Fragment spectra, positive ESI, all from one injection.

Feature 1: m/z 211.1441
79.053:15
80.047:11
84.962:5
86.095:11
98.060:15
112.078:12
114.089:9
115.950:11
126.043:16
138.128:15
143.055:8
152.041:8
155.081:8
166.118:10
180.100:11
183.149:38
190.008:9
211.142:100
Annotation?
Ion formula C11H19N2O2+; adduct and structure open. (p = 0.96). RT = 4.4 min

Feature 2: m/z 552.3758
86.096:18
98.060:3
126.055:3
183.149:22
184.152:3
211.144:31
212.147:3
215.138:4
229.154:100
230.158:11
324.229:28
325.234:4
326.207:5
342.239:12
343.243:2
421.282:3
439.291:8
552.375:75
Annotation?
Ion C28H50N5O6+, likely [M+H]+ of C28H49N5O6; structure open. Likely class: Carboxylic acids and derivatives. (p = 0.98). RT = 2.8 min.
Chance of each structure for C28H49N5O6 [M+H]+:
CC(C)CC(N)C(=O)N1CCCC1C(=O)NC(CC(C)C)C(=O)N1CCCC1C(=O)NC(CC(C)C)C(=O)O: 33%
CCC(C)C(N)C(=O)N1CCCC1C(=O)NC(C(=O)N1CCCC1C(=O)NC(C(=O)O)C(C)CC)C(C)CC (in silico): 10%
none of these: 57%

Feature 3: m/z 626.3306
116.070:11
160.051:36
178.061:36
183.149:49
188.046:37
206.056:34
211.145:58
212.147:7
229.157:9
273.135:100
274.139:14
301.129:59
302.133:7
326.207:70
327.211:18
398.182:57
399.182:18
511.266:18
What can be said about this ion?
Ion C31H44N7O7+, likely [M+H]+ of C31H43N7O7; structure open. (p = 0.96). RT = 3.1 min

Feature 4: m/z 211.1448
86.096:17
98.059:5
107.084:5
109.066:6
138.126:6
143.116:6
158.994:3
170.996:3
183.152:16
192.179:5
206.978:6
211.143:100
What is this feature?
Ion C11H19N2O2+, likely [M+H]+ of C11H18N2O2; structure open. (p = 0.95). RT = 6.0 min.
Chance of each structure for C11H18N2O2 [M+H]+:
Cyclo(proline-leucine), CC(C)CC1NC(=O)C2CCCN2C1=O: 34%
CCCCC1NC(=O)C2CCCN2C1=O: 3%
none of these: 63%

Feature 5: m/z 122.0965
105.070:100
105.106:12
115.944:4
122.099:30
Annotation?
Ion formula C8H12N+; adduct and structure open. (p = 1.00). RT = 5.5 min

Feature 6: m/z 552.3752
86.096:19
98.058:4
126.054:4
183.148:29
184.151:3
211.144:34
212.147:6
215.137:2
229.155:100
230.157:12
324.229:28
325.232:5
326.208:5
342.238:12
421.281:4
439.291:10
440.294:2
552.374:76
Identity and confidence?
Ion C28H50N5O6+, likely [M+H]+ of C28H49N5O6; structure open. Likely class: Carboxylic acids and derivatives. (p = 0.98). RT = 2.8 min.
Chance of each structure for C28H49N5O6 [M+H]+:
CC(C)CC(N)C(=O)N1CCCC1C(=O)NC(CC(C)C)C(=O)N1CCCC1C(=O)NC(CC(C)C)C(=O)O: 33%
CCC(C)C(N)C(=O)N1CCCC1C(=O)NC(C(=O)N1CCCC1C(=O)NC(C(=O)O)C(C)CC)C(C)CC (in silico): 10%
none of these: 57%

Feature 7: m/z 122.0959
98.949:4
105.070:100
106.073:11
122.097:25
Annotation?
Ion formula C8H12N+; adduct and structure open. (p = 1.00). RT = 5.8 min

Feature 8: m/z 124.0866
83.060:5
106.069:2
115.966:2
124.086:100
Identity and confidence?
Ion formula C6H10N3+; adduct and structure open. (p = 0.98). RT = 7.9 min

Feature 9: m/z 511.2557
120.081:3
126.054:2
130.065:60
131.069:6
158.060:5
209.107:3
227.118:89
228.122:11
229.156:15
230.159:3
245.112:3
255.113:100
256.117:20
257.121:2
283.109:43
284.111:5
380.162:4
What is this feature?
Ion C27H35N4O6+, likely [M+H]+ of C27H34N4O6; structure open. (p = 0.95). RT = 3.0 min

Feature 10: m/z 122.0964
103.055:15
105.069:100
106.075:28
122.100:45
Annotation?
Ion formula C8H12N+; adduct and structure open. Likely class: Benzene and substituted derivatives. (p = 1.00). RT = 6.4 min

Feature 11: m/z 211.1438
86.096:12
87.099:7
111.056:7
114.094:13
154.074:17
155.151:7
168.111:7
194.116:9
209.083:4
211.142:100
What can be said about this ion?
Ion C11H19N2O2+, likely [M+H]+ of C11H18N2O2; structure open. (p = 0.95). RT = 5.3 min.
Chance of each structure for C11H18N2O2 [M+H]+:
Cyclo(proline-leucine), CC(C)CC1NC(=O)C2CCCN2C1=O: 45%
CCCCC1NC(=O)C2CCCN2C1=O: 4%
none of these: 51%

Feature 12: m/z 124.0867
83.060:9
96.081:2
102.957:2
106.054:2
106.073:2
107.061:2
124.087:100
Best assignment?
Ion formula C6H10N3+; adduct and structure open. (p = 1.00). RT = 8.1 min

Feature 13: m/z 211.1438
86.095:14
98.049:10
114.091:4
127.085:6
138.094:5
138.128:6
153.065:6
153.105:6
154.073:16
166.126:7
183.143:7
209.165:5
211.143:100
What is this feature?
Cyclo(proline-leucine), CC(C)CC1NC(=O)C2CCCN2C1=O or a close isomer (C11H18N2O2, [M+H]+). Likely class: Carboxylic acids and derivatives. (p = 0.93). RT = 3.1 min.
Chance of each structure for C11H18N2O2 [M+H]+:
Cyclo(proline-leucine), CC(C)CC1NC(=O)C2CCCN2C1=O: 43%
CCCCC1NC(=O)C2CCCN2C1=O: 6%
none of these: 51%

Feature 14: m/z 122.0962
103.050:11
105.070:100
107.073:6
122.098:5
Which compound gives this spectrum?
Ion formula C8H12N+; adduct and structure open. (p = 1.00). RT = 5.8 min

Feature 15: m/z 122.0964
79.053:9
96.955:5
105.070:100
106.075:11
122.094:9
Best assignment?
Ion formula C8H12N+; adduct and structure open. (p = 1.00). RT = 6.3 min

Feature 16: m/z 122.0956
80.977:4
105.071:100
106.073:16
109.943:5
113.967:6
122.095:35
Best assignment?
Ion formula C8H12N+; adduct and structure open. (p = 1.00). RT = 4.7 min

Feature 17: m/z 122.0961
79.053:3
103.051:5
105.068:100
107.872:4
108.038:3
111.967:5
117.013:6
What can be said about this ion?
Ion formula C8H12N+; adduct and structure open. (p = 1.00). RT = 4.7 min

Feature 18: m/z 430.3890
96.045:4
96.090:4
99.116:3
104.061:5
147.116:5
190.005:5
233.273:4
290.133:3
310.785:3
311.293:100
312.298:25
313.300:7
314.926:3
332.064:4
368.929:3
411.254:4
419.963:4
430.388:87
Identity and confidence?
Ion formula C25H52NO4+; adduct and structure open. (p = 0.98). RT = 5.4 min.
Chance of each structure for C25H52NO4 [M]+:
bis(2-hydroxyethyl)-methyl-(2-octadecanoyloxyethyl)azanium, CCCCCCCCCCCCCCCCCC(=O)OCC[N+](C)(CCO)CCO: 39%
none of these: 61%

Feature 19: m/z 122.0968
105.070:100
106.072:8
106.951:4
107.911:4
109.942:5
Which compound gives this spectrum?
Ion formula C8H12N+; adduct and structure open. (p = 1.00). RT = 5.3 min

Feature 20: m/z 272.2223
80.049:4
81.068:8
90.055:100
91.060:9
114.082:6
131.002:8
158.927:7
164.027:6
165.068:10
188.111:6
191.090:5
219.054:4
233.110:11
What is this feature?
Ion C15H30NO3+, likely [M+H]+ of C15H29NO3; structure open. (p = 0.90). RT = 4.5 min.
Chance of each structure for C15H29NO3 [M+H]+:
N-Dodecanoyl-N-methylglycine, CCCCCCCCCCCC(=O)N(C)CC(=O)O: 25%
2-(dodecanoylamino)propanoic acid, CCCCCCCCCCCC(=O)NC(C)C(=O)O: 5%
none of these: 70%

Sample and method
Study organism: Homo sapiens
Instrument: maXis
Study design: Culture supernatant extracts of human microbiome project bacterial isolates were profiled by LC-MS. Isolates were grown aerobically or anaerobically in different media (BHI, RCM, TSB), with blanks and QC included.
Setting: aerobic
Material: culture supernatant
Strain: Staphylococcus epidermidis SK135
Method: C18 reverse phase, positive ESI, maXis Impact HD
Medium: tryptic soy broth
Extract: SPE, 100% methanol elution
Study: HMP cultures full set
Repository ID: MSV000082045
